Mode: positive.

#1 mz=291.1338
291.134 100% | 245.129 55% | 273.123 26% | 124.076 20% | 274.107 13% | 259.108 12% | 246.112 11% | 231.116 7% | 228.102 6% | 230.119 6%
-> The ion is C15H19N2O4+. Estimated probability 1.00. Observed at 3.9 min.
Peaks: m/z 291.134 C15H19N2O4+ precursor; m/z 274.107 C15H16NO4+ (loss of NH3); m/z 273.123 C15H17N2O3+ (loss of H2O); m/z 259.108 C14H15N2O3+ (loss of CH4O); m/z 245.129 C14H17N2O2+ (loss of CH2O2); m/z 230.119 C14H16NO2+ (loss of CH3NO2); m/z 228.102 C14H14NO2+ (loss of CH5NO2); m/z 124.076 C7H10NO+

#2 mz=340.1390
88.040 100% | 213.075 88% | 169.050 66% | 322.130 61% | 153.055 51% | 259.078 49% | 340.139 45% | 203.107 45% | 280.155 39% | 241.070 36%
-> The ion is C16H22NO7+. Estimated probability 0.99. Observed at 4.0 min.
Peaks: m/z 340.139 C16H22NO7+ precursor; m/z 322.130 C16H20NO6+ (loss of H2O); m/z 213.075 C10H13O5+; m/z 203.107 C13H15O2+; m/z 169.050 C8H9O4+; m/z 153.055 C8H9O3+; m/z 88.040 C3H6NO2+

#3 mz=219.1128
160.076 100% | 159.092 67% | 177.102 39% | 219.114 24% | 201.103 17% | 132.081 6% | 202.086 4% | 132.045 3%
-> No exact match. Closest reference: C5:0 Serotonin, CCCCC(=O)NCCc1c[nH]c2ccc(O)cc12 ([M+H]+ 261.1598), shifted by -42.0470 (-C3H6). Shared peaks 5, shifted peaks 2. So [M+H]+ of C12H14N2O2. Treat the relationship as a lead only. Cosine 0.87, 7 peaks. Observed at 3.9 min.
Peaks: m/z 219.114 C12H15N2O2+ precursor; m/z 202.086 C12H12NO2+ (loss of NH3); m/z 201.103 C12H13N2O+ (loss of H2O); m/z 177.102 C10H13N2O+ (loss of C2H2O); m/z 160.076 C10H10NO+ (loss of C2H5NO); m/z 159.092 C10H11N2+ (loss of C2H4O2); m/z 132.081 C9H10N+ (loss of C3H5NO2); m/z 132.045 C8H6NO+ (loss of C4H9NO)

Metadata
Source given for the study: environmental samples
Acquired on: Q Exactive
Preparation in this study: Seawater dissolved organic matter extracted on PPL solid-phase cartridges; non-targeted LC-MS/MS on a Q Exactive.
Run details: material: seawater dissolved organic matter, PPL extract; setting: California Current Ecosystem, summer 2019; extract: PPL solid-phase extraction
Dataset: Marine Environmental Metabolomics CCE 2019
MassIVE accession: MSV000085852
